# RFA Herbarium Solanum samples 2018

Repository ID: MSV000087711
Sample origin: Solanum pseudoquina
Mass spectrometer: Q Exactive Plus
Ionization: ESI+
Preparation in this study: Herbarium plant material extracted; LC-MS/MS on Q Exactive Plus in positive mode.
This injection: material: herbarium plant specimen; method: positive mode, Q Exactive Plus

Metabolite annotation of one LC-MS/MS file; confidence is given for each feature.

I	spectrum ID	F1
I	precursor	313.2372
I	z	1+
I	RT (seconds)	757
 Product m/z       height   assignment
    295.2266         1000 C18H31O3+ (H2O lost)
    277.2159          881 C18H29O2+ (2 H2O lost)
    113.0963          649    C7H13O+
     85.1016          329
     95.0859          218     C7H11+
    313.2369          210 C18H33O4+ (precursor)
     81.0703          174      C6H9+
    121.1012          170 C9H13+ (C9H20O4 lost)
    209.1532          157 C13H21O2+ (C5H12O2 lost)
    173.1331          153
    165.1273          144 C11H17O+ (C7H16O3 lost)
    147.1168          141 C11H15+ (C7H18O4 lost)
    259.2057          124 C18H27O+ (3 H2O lost)
    135.1168          114 C10H15+ (C8H18O4 lost)
    183.1380          109 C11H19O2+ (C7H14O2 lost)
    227.1637          102
    107.0857           98     C8H11+
    149.1323           96 C11H17+ (C7H16O4 lost)
    241.1950           96
    139.1114           94 C9H15O+ (C9H18O3 lost)
     93.0703           94      C7H9+
    191.1429           91
Call: Level 3: related to FA 18:2;O, with +O (+15.9949 Da). So [M+H]+ of C18H32O4. Treat the relationship as a lead only.

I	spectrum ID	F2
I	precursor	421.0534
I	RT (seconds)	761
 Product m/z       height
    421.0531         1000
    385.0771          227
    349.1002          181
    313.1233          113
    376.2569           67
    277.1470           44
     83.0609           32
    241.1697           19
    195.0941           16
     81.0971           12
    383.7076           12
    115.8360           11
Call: Not annotated.

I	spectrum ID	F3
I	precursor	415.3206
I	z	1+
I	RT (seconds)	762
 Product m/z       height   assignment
    415.3199         1000 C27H43O3+ (precursor)
    213.1638          165    C16H21+
    125.0963          104    C8H13O+
    397.3093          103 C27H41O2+ (H2O lost)
    109.1015          102     C8H13+
    231.1736           97 C16H23O+ (C11H20O2 lost)
     67.9373           93
    229.1577           53
    271.2052           51 C19H27O+ (C8H16O2 lost)
    127.1115           50    C8H15O+
    169.1223           50  C10H17O2+
    379.2966           42
    151.1113           41   C10H15O+
     81.0701           36      C6H9+
     89.0598           31
    165.1270           23   C11H17O+
    123.1169           23     C9H15+
     85.0653           23     C5H9O+
    119.0852           21     C9H11+
    120.1127           20
    212.9575           20
    211.1469           19
Call: Ion formula C27H43O3+; adduct and structure open. Likely class: Steroids and steroid derivatives. Confidence 0.99.

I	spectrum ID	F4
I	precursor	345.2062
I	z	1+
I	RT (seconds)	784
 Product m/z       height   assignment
    345.2055         1000 C21H29O4+ (precursor)
    203.1065          839 C13H15O2+ (C8H14O2 lost)
    285.1846          162 C19H25O2+ (C2H4O2 lost)
    227.1427           66 C16H19O+ (C5H10O3 lost)
    328.2042           52
Call: Likely formula C21H28O4 ([M+H]+, ion C21H29O4+). Confidence 0.98.
Candidates for C21H28O4 [M+H]+, with the chance of each: Methyl 15-hydroxy-7-oxodehydroabietate, COC(=O)C1(C)CCCC2(C)c3ccc(C(C)(C)O)cc3C(=O)CC12, p=0.38 | COC(=O)C1(C)CCCC2(C)c3cc(OC)c(C(C)=O)cc3CCC12, p=0.27 | COC(=O)C1(C)CCCC2(C)c3cc(O)c(C(C)C)cc3C(=O)CC12, p=0.05 | something else, p=0.30

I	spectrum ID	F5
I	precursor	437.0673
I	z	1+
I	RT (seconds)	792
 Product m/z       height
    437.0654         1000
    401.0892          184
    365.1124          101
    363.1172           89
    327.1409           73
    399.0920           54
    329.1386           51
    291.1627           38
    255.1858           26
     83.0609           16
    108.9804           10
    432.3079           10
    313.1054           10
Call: No confident match or formula.

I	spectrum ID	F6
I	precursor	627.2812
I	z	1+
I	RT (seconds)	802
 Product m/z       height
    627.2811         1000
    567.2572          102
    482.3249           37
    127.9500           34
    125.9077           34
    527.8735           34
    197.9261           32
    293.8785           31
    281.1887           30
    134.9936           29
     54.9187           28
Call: Unknown.

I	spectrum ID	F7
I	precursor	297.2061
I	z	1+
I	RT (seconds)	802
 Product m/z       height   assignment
    279.1953         1000 C17H27O3+ (H2O lost)
    251.2003          470 C16H27O2+ (CH2O2 lost)
    297.2060          431 C17H29O4+ (precursor)
    233.1898          160 C16H25O+ (CH2O2 + H2O lost)
    279.2308          125
    125.0599           87 C7H9O2+ (C10H20O2 lost)
    195.1376           63 C12H19O2+ (C5H10O2 lost)
    181.1222           63 C11H17O2+ (C6H12O2 lost)
     99.0807           44 C6H11O+ (C11H18O3 lost)
    177.1273           41 C12H17O+ (C5H12O3 lost)
    209.1539           40 C13H21O2+ (C4H8O2 lost)
Call: Ion formula C17H29O4+; adduct and structure open. Confidence 0.99.

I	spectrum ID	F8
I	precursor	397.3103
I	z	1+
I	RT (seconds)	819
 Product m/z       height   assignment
    397.3105         1000 C27H41O2+ (precursor)
    253.1948          636 C19H25+ (C8H16O2 lost)
    379.3004          133 C27H39O+ (H2O lost)
    283.2417          115 C21H31+ (C6H10O2 lost)
    215.1799          109 C16H23+ (C11H18O2 lost)
    147.1170           96    C11H15+
    161.1321           89    C12H17+
     69.0705           84      C5H9+
     67.9974           80
    271.2068           65
    159.1165           62    C12H15+
     99.0809           60    C6H11O+
    109.1013           53     C8H13+
    157.1012           51    C12H13+
    115.0759           42   C6H11O2+
    181.1228           38  C11H17O2+
    145.1008           37    C11H13+
    149.1323           32    C11H17+
    251.1795           32 C19H23+ (C8H18O2 lost)
    127.1116           31    C8H15O+
    171.1166           30    C13H15+
     81.0704           29      C6H9+
Call: Ion formula C27H41O2+; adduct and structure open. Confidence 1.00.
